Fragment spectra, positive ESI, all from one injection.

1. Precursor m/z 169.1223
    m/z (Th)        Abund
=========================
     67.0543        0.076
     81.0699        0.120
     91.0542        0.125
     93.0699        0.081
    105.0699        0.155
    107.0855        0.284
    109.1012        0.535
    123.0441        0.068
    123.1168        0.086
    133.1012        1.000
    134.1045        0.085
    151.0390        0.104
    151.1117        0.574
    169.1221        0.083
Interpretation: Ion formula C10H17O2+; adduct and structure open. Likely class: Lactones. Elutes at 272 s.
Fragment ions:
- 169.1221: C10H17O2+ precursor
- 151.1117: C10H15O+ (H2O lost)
- 133.1012: C10H13+ (2 H2O lost)
- 123.1168: C9H15+ (CH2O2 lost)
- 109.1012: C8H13+ (C2H4O2 lost)
- 107.0855: C8H11+ (C2H6O2 lost)
- 105.0699: C8H9+ (C2H8O2 lost)
- 93.0699: C7H9+ (C3H8O2 lost)
- 91.0542: C7H7+ (C3H10O2 lost)
- 81.0699: C6H9+ (C4H8O2 lost)
- 67.0543: C5H7+ (C5H10O2 lost)

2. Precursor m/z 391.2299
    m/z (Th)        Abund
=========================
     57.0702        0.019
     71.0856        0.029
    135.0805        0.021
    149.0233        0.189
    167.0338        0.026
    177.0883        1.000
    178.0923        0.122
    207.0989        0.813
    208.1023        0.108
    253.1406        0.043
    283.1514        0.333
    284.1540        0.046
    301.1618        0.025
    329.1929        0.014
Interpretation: Level 2: Hexa(methoxymethyl)melamine | C15H30N6O6 | [M+H]+ | COCN(COC)c1nc(N(COC)COC)nc(N(COC)COC)n1. (Organic nitrogen compounds / Organonitrogen compounds). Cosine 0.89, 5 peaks. Elutes at 272 s.
Fragment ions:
- 329.1929: C13H25N6O4+ (C2H6O2 lost)
- 301.1618: C11H21N6O4+ (C4H10O2 lost)
- 207.0989: C8H11N6O+ (C7H20O5 lost)
- 177.0883: C7H9N6+

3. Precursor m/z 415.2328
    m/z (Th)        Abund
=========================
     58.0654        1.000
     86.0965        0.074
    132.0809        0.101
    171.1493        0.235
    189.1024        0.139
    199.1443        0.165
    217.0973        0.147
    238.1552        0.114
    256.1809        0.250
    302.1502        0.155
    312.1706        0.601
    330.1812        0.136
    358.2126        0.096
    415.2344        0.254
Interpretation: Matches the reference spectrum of Tentoxin. Formula C22H30N4O4, ion [M+H]+, structure CC(C)CC1NC(=O)C(C)N(C)C(=O)CNC(=O)C(=Cc2ccccc2)N(C)C1=O. Isomers are not excluded. Compound class: Organic acids and derivatives > Carboxylic acids and derivatives. Elutes at 273 s.
Fragment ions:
- 415.2344: C22H31N4O4+ precursor
- 358.2126: C20H28N3O3+ (C2H3NO lost)
- 330.1812: C18H24N3O3+ (C4H7NO lost)
- 312.1706: C18H22N3O2+ (C4H9NO2 lost)
- 302.1502: C16H20N3O3+ (C6H11NO lost)
- 256.1809: C16H22N3+ (C6H9NO4 lost)
- 238.1552: C12H20N3O2+ (C10H11NO2 lost)
- 217.0973: C12H13N2O2+ (C10H18N2O2 lost)
- 199.1443: C10H19N2O2+
- 189.1024: C11H13N2O+
- 171.1493: C9H19N2O+
- 132.0809: C9H10N+
- 86.0965: C5H12N+
- 58.0654: C3H8N+

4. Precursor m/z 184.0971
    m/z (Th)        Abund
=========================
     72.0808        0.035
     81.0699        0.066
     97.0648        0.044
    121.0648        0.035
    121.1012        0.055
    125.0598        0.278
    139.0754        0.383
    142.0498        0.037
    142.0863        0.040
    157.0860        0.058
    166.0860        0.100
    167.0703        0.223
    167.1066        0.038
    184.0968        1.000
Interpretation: Likely formula C9H13NO3 ([M+H]+, ion C9H14NO3+). Elutes at 276 s.
Chance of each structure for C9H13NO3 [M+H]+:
- 3-Aipta, CC(=O)C1=C(O)C(C(C)C)NC1=O 20%
- something else 80%
Fragment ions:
- 184.0968: C9H14NO3+ precursor
- 167.0703: C9H11O3+ (NH3 lost)
- 166.0860: C9H12NO2+ (H2O lost)
- 157.0860: C8H13O3+ (HCN lost)
- 142.0863: C7H12NO2+ (C2H2O lost)
- 142.0498: C6H8NO3+ (C3H6 lost)
- 139.0754: C8H11O2+ (CH3NO lost)
- 125.0598: C7H9O2+ (C2H5NO lost)
- 121.0648: C8H9O+ (CH5NO2 lost)
- 97.0648: C6H9O+ (C3H5NO2 lost)
- 81.0699: C6H9+ (C3H5NO3 lost)
- 72.0808: C4H10N+ (C5H4O3 lost)

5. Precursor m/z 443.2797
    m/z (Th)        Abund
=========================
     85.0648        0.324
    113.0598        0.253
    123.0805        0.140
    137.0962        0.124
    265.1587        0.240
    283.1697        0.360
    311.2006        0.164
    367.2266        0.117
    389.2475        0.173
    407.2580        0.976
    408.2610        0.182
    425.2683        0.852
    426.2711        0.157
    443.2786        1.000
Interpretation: Ion formula C27H39O5+; adduct and structure open. Elutes at 278 s.
Fragment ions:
- 443.2786: C27H39O5+ precursor
- 425.2683: C27H37O4+ (H2O lost)
- 407.2580: C27H35O3+ (2 H2O lost)
- 389.2475: C27H33O2+ (3 H2O lost)
- 367.2266: C24H31O3+ (C3H8O2 lost)
- 311.2006: C21H27O2+ (C6H12O3 lost)
- 283.1697: C19H23O2+ (C8H16O3 lost)
- 265.1587: C19H21O+ (C8H18O4 lost)
- 137.0962: C9H13O+
- 123.0805: C8H11O+
- 113.0598: C6H9O2+
- 85.0648: C5H9O+

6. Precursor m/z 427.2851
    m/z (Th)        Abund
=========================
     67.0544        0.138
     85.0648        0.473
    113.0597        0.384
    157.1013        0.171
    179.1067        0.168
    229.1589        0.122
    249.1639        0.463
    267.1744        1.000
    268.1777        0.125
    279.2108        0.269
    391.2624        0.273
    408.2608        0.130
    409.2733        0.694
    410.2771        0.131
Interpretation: Unassigned. Elutes at 278 s.

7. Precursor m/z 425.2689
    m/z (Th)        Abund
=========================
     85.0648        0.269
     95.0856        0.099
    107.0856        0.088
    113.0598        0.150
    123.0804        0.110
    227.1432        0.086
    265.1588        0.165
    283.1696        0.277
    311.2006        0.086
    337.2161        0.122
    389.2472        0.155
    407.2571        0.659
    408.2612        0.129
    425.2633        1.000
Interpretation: Unknown. Elutes at 280 s.

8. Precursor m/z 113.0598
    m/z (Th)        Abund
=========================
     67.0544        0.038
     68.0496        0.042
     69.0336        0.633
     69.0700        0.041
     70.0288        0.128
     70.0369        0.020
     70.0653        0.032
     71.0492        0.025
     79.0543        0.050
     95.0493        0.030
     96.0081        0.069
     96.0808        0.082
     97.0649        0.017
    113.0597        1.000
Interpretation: Ion formula C6H9O2+; adduct and structure open. Elutes at 280 s.
Chance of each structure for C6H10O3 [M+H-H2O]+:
- (Hydroxyethyl)methacrylate, C=C(C)C(=O)OCCO 39%
- something else 61%
Fragment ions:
- 113.0597: C6H9O2+ precursor
- 95.0493: C6H7O+ (H2O lost)
- 69.0700: C5H9+ (CO2 lost)
- 69.0336: C4H5O+ (C2H4O lost)
- 67.0544: C5H7+ (CH2O2 lost)

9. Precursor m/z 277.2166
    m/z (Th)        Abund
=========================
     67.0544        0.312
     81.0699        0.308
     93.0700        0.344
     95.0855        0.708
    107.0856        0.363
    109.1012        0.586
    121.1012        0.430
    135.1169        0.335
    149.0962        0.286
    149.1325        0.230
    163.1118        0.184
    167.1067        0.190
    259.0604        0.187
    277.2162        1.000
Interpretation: Ion formula C18H29O2+; adduct and structure open. Likely class: Fatty Acyls. Elutes at 280 s.
Fragment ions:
- 277.2162: C18H29O2+ precursor
- 167.1067: C10H15O2+ (C8H14 lost)
- 163.1118: C11H15O+ (C7H14O lost)
- 149.1325: C11H17+ (C7H12O2 lost)
- 149.0962: C10H13O+ (C8H16O lost)
- 135.1169: C10H15+ (C8H14O2 lost)
- 121.1012: C9H13+ (C9H16O2 lost)
- 109.1012: C8H13+ (C10H16O2 lost)
- 107.0856: C8H11+ (C10H18O2 lost)
- 95.0855: C7H11+ (C11H18O2 lost)
- 93.0700: C7H9+ (C11H20O2 lost)
- 81.0699: C6H9+ (C12H20O2 lost)
- 67.0544: C5H7+

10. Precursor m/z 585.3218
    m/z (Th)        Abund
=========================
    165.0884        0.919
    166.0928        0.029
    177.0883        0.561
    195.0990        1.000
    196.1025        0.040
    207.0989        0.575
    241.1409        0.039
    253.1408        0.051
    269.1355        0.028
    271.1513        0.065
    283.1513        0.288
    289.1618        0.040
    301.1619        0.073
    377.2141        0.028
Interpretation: No confident match or formula. Elutes at 282 s.

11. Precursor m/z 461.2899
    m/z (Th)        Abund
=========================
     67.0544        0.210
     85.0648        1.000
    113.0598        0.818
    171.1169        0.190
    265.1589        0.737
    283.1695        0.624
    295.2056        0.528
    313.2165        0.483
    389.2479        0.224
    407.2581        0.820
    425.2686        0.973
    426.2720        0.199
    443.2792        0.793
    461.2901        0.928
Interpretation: Ion formula C27H41O6+; adduct and structure open. Elutes at 283 s.
Fragment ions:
- 461.2901: C27H41O6+ precursor
- 443.2792: C27H39O5+ (H2O lost)
- 425.2686: C27H37O4+ (2 H2O lost)
- 407.2581: C27H35O3+ (3 H2O lost)
- 389.2479: C27H33O2+ (H8O4 lost)
- 313.2165: C21H29O2+ (C6H12O4 lost)
- 295.2056: C21H27O+ (C6H14O5 lost)
- 283.1695: C19H23O2+ (C8H18O4 lost)
- 171.1169: C13H15+
- 113.0598: C6H9O2+
- 85.0648: C5H9O+
- 67.0544: C5H7+

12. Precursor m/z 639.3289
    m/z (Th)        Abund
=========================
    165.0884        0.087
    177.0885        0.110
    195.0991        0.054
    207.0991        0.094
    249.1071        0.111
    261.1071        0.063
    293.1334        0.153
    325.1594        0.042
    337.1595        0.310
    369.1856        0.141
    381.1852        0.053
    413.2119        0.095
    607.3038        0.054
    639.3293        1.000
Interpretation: Unknown. Elutes at 283 s.

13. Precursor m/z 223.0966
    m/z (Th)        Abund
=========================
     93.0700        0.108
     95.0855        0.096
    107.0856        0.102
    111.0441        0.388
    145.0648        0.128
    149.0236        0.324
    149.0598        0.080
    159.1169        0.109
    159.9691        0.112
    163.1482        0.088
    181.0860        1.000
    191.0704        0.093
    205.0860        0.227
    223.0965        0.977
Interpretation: Ion formula C12H15O4+; adduct and structure open. Elutes at 284 s.
Fragment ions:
- 223.0965: C12H15O4+ precursor
- 205.0860: C12H13O3+ (H2O lost)
- 191.0704: C11H11O3+ (CH4O lost)
- 181.0860: C10H13O3+ (C2H2O lost)
- 149.0598: C9H9O2+ (C3H6O2 lost)
- 149.0236: C8H5O3+ (C4H10O lost)
- 145.0648: C10H9O+ (C2H6O3 lost)
- 111.0441: C6H7O2+ (C6H8O2 lost)
- 107.0856: C8H11+ (C4H4O4 lost)
- 95.0855: C7H11+ (C5H4O4 lost)
- 93.0700: C7H9+ (C5H6O4 lost)

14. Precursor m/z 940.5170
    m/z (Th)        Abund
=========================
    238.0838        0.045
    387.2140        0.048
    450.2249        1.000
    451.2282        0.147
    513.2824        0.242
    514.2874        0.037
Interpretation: No annotation. Elutes at 287 s.

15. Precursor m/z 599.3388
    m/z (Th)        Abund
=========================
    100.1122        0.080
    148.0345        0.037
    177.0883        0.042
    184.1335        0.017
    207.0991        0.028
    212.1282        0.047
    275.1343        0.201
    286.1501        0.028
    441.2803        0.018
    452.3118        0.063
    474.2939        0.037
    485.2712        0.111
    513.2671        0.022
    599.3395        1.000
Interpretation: Unassigned. Elutes at 290 s.

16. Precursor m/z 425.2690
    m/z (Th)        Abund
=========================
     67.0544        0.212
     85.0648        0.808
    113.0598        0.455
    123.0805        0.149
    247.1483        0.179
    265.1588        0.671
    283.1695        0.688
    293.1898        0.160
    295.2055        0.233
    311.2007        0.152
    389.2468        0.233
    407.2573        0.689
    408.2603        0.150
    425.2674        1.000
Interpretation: Ion formula C27H37O4+; adduct and structure open. Elutes at 291 s.
Fragment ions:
- 425.2674: C27H37O4+ precursor
- 407.2573: C27H35O3+ (H2O lost)
- 389.2468: C27H33O2+ (2 H2O lost)
- 311.2007: C21H27O2+ (C6H10O2 lost)
- 295.2055: C21H27O+ (C6H10O3 lost)
- 293.1898: C21H25O+ (C6H12O3 lost)
- 283.1695: C19H23O2+ (C8H14O2 lost)
- 265.1588: C19H21O+ (C8H16O3 lost)
- 247.1483: C19H19+ (C8H18O4 lost)
- 123.0805: C8H11O+
- 113.0598: C6H9O2+
- 85.0648: C5H9O+
- 67.0544: C5H7+

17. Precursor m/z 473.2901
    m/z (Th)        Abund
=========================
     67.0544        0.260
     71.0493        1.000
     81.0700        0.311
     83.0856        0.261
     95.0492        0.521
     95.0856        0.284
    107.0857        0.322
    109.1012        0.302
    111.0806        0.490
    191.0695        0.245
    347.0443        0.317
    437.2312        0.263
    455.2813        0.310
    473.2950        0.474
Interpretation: Ion formula C28H41O6+; adduct and structure open. Elutes at 291 s.
Fragment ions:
- 473.2950: C28H41O6+ precursor
- 191.0695: C11H11O3+
- 111.0806: C7H11O+
- 109.1012: C8H13+
- 107.0857: C8H11+
- 95.0856: C7H11+
- 95.0492: C6H7O+
- 83.0856: C6H11+
- 81.0700: C6H9+
- 71.0493: C4H7O+
- 67.0544: C5H7+

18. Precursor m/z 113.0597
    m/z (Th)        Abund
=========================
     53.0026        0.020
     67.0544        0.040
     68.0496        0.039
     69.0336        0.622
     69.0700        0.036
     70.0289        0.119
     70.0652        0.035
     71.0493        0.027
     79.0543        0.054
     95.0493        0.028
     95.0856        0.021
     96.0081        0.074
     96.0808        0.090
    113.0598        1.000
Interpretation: Ion formula C6H9O2+; adduct and structure open. Elutes at 292 s.
Chance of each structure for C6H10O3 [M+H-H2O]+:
- (Hydroxyethyl)methacrylate, C=C(C)C(=O)OCCO 39%
- something else 61%
Fragment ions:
- 113.0598: C6H9O2+ precursor
- 95.0493: C6H7O+ (H2O lost)
- 71.0493: C4H7O+ (C2H2O lost)
- 69.0700: C5H9+ (CO2 lost)
- 69.0336: C4H5O+ (C2H4O lost)
- 67.0544: C5H7+ (CH2O2 lost)

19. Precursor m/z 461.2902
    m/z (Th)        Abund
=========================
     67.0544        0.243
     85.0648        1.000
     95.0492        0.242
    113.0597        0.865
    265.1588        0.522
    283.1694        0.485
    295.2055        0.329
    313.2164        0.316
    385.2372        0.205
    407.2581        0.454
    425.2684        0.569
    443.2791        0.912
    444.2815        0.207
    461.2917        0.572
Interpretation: Ion formula C27H41O6+; adduct and structure open. Elutes at 294 s.
Fragment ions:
- 461.2917: C27H41O6+ precursor
- 443.2791: C27H39O5+ (H2O lost)
- 425.2684: C27H37O4+ (2 H2O lost)
- 407.2581: C27H35O3+ (3 H2O lost)
- 385.2372: C24H33O4+ (C3H8O2 lost)
- 313.2164: C21H29O2+ (C6H12O4 lost)
- 295.2055: C21H27O+ (C6H14O5 lost)
- 283.1694: C19H23O2+ (C8H18O4 lost)
- 113.0597: C6H9O2+
- 95.0492: C6H7O+
- 85.0648: C5H9O+
- 67.0544: C5H7+

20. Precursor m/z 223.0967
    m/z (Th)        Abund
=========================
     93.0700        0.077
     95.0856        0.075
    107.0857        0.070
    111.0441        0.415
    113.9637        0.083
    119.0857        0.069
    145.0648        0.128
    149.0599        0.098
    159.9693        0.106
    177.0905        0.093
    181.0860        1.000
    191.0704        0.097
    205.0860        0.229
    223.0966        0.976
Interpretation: Ion formula C12H15O4+; adduct and structure open. Elutes at 295 s.
Fragment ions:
- 223.0966: C12H15O4+ precursor
- 205.0860: C12H13O3+ (H2O lost)
- 191.0704: C11H11O3+ (CH4O lost)
- 181.0860: C10H13O3+ (C2H2O lost)
- 177.0905: C11H13O2+ (CH2O2 lost)
- 149.0599: C9H9O2+ (C3H6O2 lost)
- 145.0648: C10H9O+ (C2H6O3 lost)
- 119.0857: C9H11+ (C3H4O4 lost)
- 111.0441: C6H7O2+ (C6H8O2 lost)
- 107.0857: C8H11+ (C4H4O4 lost)
- 95.0856: C7H11+ (C5H4O4 lost)
- 93.0700: C7H9+ (C5H6O4 lost)

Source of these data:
Sample origin: Alternaria
MS platform: Q Exactive
Preparation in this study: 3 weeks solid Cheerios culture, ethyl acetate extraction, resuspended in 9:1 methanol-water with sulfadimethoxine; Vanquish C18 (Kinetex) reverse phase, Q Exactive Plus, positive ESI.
Time: 3 weeks
Method: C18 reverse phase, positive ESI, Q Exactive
Extract: ethyl acetate
Material: fungal culture extract
Title: Chemical and Genetic Fungal Diversity
